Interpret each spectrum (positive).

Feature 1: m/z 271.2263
# abundant, >30%
55.054 [C4H7+], 57.070 [C4H9+], 67.054 [C5H7+], 69.070 [C5H9+], 71.085 [C5H11+], 81.070 [C6H9+], 83.085 [C6H11+], 95.085 [C7H11+], 97.101 [C7H13+], 109.101 [C8H13+], 155.974, 201.979, 229.975
# less abundant, 10-30%
71.049 [C4H7O+], 72.937, 84.044, 85.101 [C6H13+], 86.096, 91.054 [C7H7+], 93.070 [C7H9+], 103.075 [C5H11O2+], 105.070 [C8H9+], 121.101 [C9H13+], 135.117 [C10H15+], 173.984, 183.969, 217.195 [C16H25+]
# low abundance, <10%
133.101 [C10H13+]
Level 4: C16H31O3+. Observed at 427 s.

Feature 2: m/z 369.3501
# abundant, >30%
81.070 [C6H9+], 95.085 [C7H11+], 109.101 [C8H13+], 135.117 [C10H15+], 147.116 [C11H15+], 161.132 [C12H17+], 369.350 [C27H45+ precursor]
# less abundant, 10-30%
57.070 [C4H9+], 67.054 [C5H7+], 69.070 [C5H9+], 79.054 [C6H7+], 83.085 [C6H11+], 93.070 [C7H9+], 97.101 [C7H13+], 105.070 [C8H9+], 119.085 [C9H11+], 121.101 [C9H13+], 123.117 [C9H15+], 133.101 [C10H13+], 149.132 [C11H17+], 175.148 [C13H19+]
# low abundance, <10%
55.054 [C4H7+], 71.085 [C5H11+], 91.054 [C7H7+], 107.085 [C8H11+], 145.101 [C11H13+], 189.163 [C14H21+], 233.225
Composition C27H45+; not identified further. Estimated probability 1.00. Observed at 425 s.

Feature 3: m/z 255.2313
# abundant, >30%
55.054 [C4H7+], 57.070 [C4H9+], 67.054 [C5H7+], 69.070 [C5H9+], 71.085 [C5H11+], 81.070 [C6H9+], 83.085 [C6H11+], 93.070 [C7H9+], 95.085 [C7H11+], 97.064 [C6H9O+], 97.101 [C7H13+], 107.085 [C8H11+], 109.101 [C8H13+], 117.958, 121.101 [C9H13+], 135.116 [C10H15+], 149.132, 219.210 [C16H27+], 237.221 [C16H29O+]
# less abundant, 10-30%
79.054 [C6H7+], 85.101 [C6H13+], 123.116 [C9H15+], 130.159, 139.111 [C9H15O+], 140.974, 163.148, 183.912, 213.922
Composition C16H31O2+; not identified further. Estimated probability 1.00. Observed at 430 s.

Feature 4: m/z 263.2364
# abundant, >30%
67.054 [C5H7+], 81.070 [C6H9+], 95.085 [C7H11+], 109.101 [C8H13+], 245.226 [C18H29+], 263.236 [C18H31O+ precursor]
# less abundant, 10-30%
55.054 [C4H7+], 57.070 [C4H9+], 69.070 [C5H9+], 79.054 [C6H7+], 83.085 [C6H11+], 91.054 [C7H7+], 93.070 [C7H9+], 105.070 [C8H9+], 107.085 [C8H11+], 119.085 [C9H11+], 121.101 [C9H13+], 123.117 [C9H15+], 133.101 [C10H13+], 147.117 [C11H15+], 161.132 [C12H17+]
# low abundance, <10%
71.085 [C5H11+], 85.064 [C5H9O+], 135.116 [C10H15+], 149.132 [C11H17+], 163.148 [C12H19+], 165.163 [C12H21+], 175.148 [C13H19+]
Composition C18H31O+; not identified further. Estimated probability 1.00. Observed at 430 s.

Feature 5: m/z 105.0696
# abundant, >30%
79.054 [C6H7+], 105.070 [C8H9+ precursor]
# less abundant, 10-30%
95.049, 103.054
# low abundance, <10%
53.039 [C4H5+], 56.965, 59.069, 60.045, 60.081, 61.084, 77.038 [C6H5+]
Composition C8H9+; not identified further. Possibly formed in the source. Estimated probability 1.00. Observed at 426 s.

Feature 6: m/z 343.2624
# abundant, >30%
91.054 [C7H7+], 95.085 [C7H11+], 343.263 [C23H35O2+ precursor]
# less abundant, 10-30%
67.054 [C5H7+], 79.054 [C6H7+], 81.070 [C6H9+], 93.070 [C7H9+], 105.070 [C8H9+], 107.085 [C8H11+], 117.070 [C9H9+], 119.085 [C9H11+], 121.100 [C9H13+], 131.085 [C10H11+], 145.101 [C11H13+], 147.116 [C11H15+], 149.132 [C11H17+], 159.117 [C12H15+], 161.132 [C12H17+], 311.237 [C22H31O+]
# low abundance, <10%
55.055 [C4H7+], 69.070 [C5H9+], 86.096, 109.101 [C8H13+], 133.101 [C10H13+], 135.116 [C10H15+], 173.132 [C13H17+], 221.153 [C14H21O2+], 269.226 [C20H29+]
Level 4: C23H35O2+. Observed at 433 s.

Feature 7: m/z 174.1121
# abundant, >30%
86.096 [C5H12N+], 128.107 [C7H14NO+], 133.007, 146.060
# less abundant, 10-30%
72.081 [C4H10N+], 90.903, 113.963, 128.070 [C6H10NO2+], 128.143, 132.102 [C6H14NO2+], 132.931, 150.943, 151.018
# low abundance, <10%
56.050 [C3H6N+], 69.070 [C5H9+], 70.065 [C4H8N+], 72.937, 84.044 [C4H6NO+], 91.054 [C7H7+], 91.903, 118.065, 120.023, 131.930, 132.081, 149.940, 155.975, 156.065, 159.068
Ion C8H16NO3+, likely [M+H]+ of C8H15NO3; structure open. Likely class: Carboxylic acids and derivatives. Estimated probability 0.97. Observed at 430 s.
Possible structures for C8H15NO3 [M+H]+ (probability): 42% N-acetyl-l-leucine, CC(=O)NC(CC(C)C)C(=O)O | 25% N-Acetyl-allo-isoleucine, CCC(C)C(NC(C)=O)C(=O)O | 5% N-acetyl-d-norleucine, CCCCC(NC(C)=O)C(=O)O | 28% other

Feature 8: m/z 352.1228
# abundant, >30%
121.028 [C7H5O2+], 274.091 [C11H16NO7+]
# less abundant, 10-30%
60.045 [C2H6NO+], 84.044 [C4H6NO+], 95.049 [C6H7O+], 112.039 [C5H6NO2+], 123.044 [C7H7O2+], 150.055 [C8H8NO2+], 151.039 [C8H7O3+], 167.034 [C8H7O4+], 179.034 [C9H7O4+], 196.060, 197.044, 256.082 [C11H14NO6+], 316.102 [C13H18NO8+], 334.113 [C13H20NO9+]
# low abundance, <10%
68.049 [C4H6N+], 85.028 [C4H5O2+], 96.044 [C5H6NO+], 103.039 [C4H7O3+], 126.055 [C6H8NO2+], 136.039 [C7H6NO2+], 138.055 [C7H8NO2+], 140.071 [C7H10NO2+], 154.049 [C7H8NO3+], 215.054 [C9H11O6+], 232.081 [C9H14NO6+], 292.101 [C11H18NO8+]
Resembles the [M+H]+ spectrum of Aceneuramic acid (CC(=O)NC(C(O)CC(=O)C(=O)O)C(O)C(O)C(O)CO, m/z 310.1133); the precursor differs by +C2H2O. (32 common, 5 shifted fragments) So [M+H]+ of C13H21NO10. Suggests an acetyl group added. The scaffold is a hypothesis. Observed at 429 s.

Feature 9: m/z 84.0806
# abundant, >30%
56.050 [C3H6N+], 84.081 [C5H10N+ precursor]
# low abundance, <10%
55.054 [C4H7+], 67.054 [C5H7+], 69.057
Composition C5H10N+; not identified further. Estimated probability 1.00. Observed at 438 s.

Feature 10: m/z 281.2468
# abundant, >30%
55.054 [C4H7+], 57.070 [C4H9+], 67.054 [C5H7+], 69.070 [C5H9+], 81.070 [C6H9+], 83.085 [C6H11+], 95.085 [C7H11+], 97.101 [C7H13+], 109.101 [C8H13+], 245.225 [C18H29+], 263.238
# less abundant, 10-30%
71.085 [C5H11+], 91.054 [C7H7+], 93.070 [C7H9+], 105.070 [C8H9+], 111.116 [C8H15+], 119.085 [C9H11+], 121.101 [C9H13+], 123.116 [C9H15+], 133.101 [C10H13+], 161.132
# low abundance, <10%
79.054 [C6H7+], 97.064 [C6H9O+], 107.085 [C8H11+], 135.117 [C10H15+], 147.117 [C11H15+], 206.977, 234.999
Composition C18H33O2+; not identified further. Estimated probability 1.00. Observed at 423 s.

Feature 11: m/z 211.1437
# abundant, >30%
70.065 [C4H8N+], 86.096 [C5H12N+], 211.144 [C11H19N2O2+ precursor]
# less abundant, 10-30%
98.060 [C5H8NO+], 183.149 [C10H19N2O+]
# low abundance, <10%
55.054, 56.965, 67.054, 69.070, 72.044 [C3H6NO+], 72.081, 81.070, 83.085, 84.044, 84.081, 84.959, 91.054, 95.085, 105.070, 114.091 [C6H12NO+], 138.127 [C9H16N+], 146.973, 154.073, 155.154 [C9H19N2+], 169.990, 183.113, 187.916, 193.973
Formula C11H18N2O2, ion [M+H]+. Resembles Cyclo(proline-leucine) (CC(C)CC1NC(=O)C2CCCN2C1=O) but not peak for peak; possibly an isomer. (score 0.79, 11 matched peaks). Observed at 431 s.

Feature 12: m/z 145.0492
# abundant, >30%
71.049 [C4H7O+], 99.044 [C5H7O2+], 122.019
# less abundant, 10-30%
62.929, 121.966, 127.039 [C6H7O3+], 145.050 [C6H9O4+ precursor]
# low abundance, <10%
53.039 [C4H5+], 55.018 [C3H3O+], 56.965, 57.034 [C3H5O+], 78.997, 81.033 [C5H5O+], 84.960, 85.028 [C4H5O2+], 97.007, 99.099, 103.955, 104.009
Composition C6H9O4+; not identified further. Estimated probability 0.99. Observed at 428 s.

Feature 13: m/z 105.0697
# abundant, >30%
79.054 [C6H7+], 105.070 [C8H9+ precursor]
# less abundant, 10-30%
53.039 [C4H5+], 95.049, 103.054
# low abundance, <10%
56.965, 58.065, 59.068, 60.044, 77.038 [C6H5+]
Composition C8H9+; not identified further. Estimated probability 1.00. Observed at 437 s.

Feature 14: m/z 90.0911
# abundant, >30%
56.965, 72.081 [C4H10N+], 90.091 [C4H12NO+ precursor]
# low abundance, <10%
70.012, 70.065, 79.018
Ion C4H12NO+, likely [M+H]+ of C4H11NO; structure open. Likely class: Organonitrogen compounds. Estimated probability 1.00. Observed at 426 s.
Possible structures for C4H11NO [M+H]+ (probability): 50% Dimethylethanolamine, CN(C)CCO | 50% other

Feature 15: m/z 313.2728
# abundant, >30%
55.054 [C4H7+], 57.070 [C4H9+], 69.070 [C5H9+], 71.085 [C5H11+], 81.070 [C6H9+], 95.085 [C7H11+], 313.274 [C19H37O3+ precursor]
# less abundant, 10-30%
57.034 [C3H5O+], 67.054 [C5H7+], 72.081, 83.085 [C6H11+], 85.101 [C6H13+], 86.096, 91.054 [C7H7+], 93.070 [C7H9+], 97.101 [C7H13+], 109.101 [C8H13+], 123.116 [C9H15+]
# low abundance, <10%
56.992, 70.065, 84.959, 93.103, 107.085 [C8H11+], 111.117 [C8H15+], 119.085 [C9H11+], 121.101 [C9H13+], 173.096, 239.236 [C16H31O+]
Precursor ion composition C19H37O3+; no structure assigned. Observed at 435 s.

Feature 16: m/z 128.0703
# abundant, >30%
82.065 [C5H8N+], 128.070 [C6H10NO2+ precursor]
# less abundant, 10-30%
55.054 [C4H7+], 57.045, 86.060 [C4H8NO+], 100.075 [C5H10NO+]
# low abundance, <10%
58.065, 70.065 [C4H8N+], 72.081, 84.081, 110.060, 110.096
Composition C6H10NO2+; not identified further. Estimated probability 1.00. Observed at 433 s.

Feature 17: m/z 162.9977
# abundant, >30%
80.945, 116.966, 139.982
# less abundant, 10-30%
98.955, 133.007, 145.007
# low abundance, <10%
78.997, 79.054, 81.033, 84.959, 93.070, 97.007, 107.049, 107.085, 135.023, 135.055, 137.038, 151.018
Unassigned. Observed at 429 s.

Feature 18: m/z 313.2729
# abundant, >30%
57.070 [C4H9+], 71.086 [C5H11+], 81.070 [C6H9+], 95.085 [C7H11+], 313.274 [C19H37O3+ precursor]
# less abundant, 10-30%
55.054 [C4H7+], 67.054 [C5H7+], 69.070 [C5H9+], 72.081, 83.085 [C6H11+], 86.096, 109.101 [C8H13+], 121.101 [C9H13+]
# low abundance, <10%
57.034 [C3H5O+], 84.960, 85.101 [C6H13+], 91.054 [C7H7+], 93.070 [C7H9+], 97.101 [C7H13+], 107.085 [C8H11+], 133.101 [C10H13+], 135.117 [C10H15+], 192.910, 241.105, 245.226 [C18H29+], 248.900, 257.246 [C16H33O2+], 263.236 [C18H31O+]
Level 4: C19H37O3+. Observed at 422 s.

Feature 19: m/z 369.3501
# abundant, >30%
81.070 [C6H9+], 95.085 [C7H11+], 109.101 [C8H13+], 135.117 [C10H15+], 147.117 [C11H15+], 161.132 [C12H17+], 369.351 [C27H45+ precursor]
# less abundant, 10-30%
55.055 [C4H7+], 57.070 [C4H9+], 67.054 [C5H7+], 69.070 [C5H9+], 83.085 [C6H11+], 91.054 [C7H7+], 93.070 [C7H9+], 105.070 [C8H9+], 107.085 [C8H11+], 119.085 [C9H11+], 121.101 [C9H13+], 123.116 [C9H15+], 133.101 [C10H13+], 149.132 [C11H17+]
# low abundance, <10%
79.054 [C6H7+], 97.101 [C7H13+], 111.116 [C8H15+], 175.148 [C13H19+], 189.163 [C14H21+], 215.179 [C16H23+], 259.241 [C19H31+]
Composition C27H45+; not identified further. Estimated probability 1.00. Observed at 437 s.

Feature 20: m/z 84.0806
# abundant, >30%
56.050 [C3H6N+], 84.081 [C5H10N+ precursor]
# low abundance, <10%
55.054 [C4H7+], 67.054 [C5H7+]
Composition C5H10N+; not identified further. Estimated probability 1.00. Observed at 427 s.

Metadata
MS platform: Q Exactive
Method: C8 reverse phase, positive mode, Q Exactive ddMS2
Run type: blank
Project: Mice GIMap Small-Intestine Positive
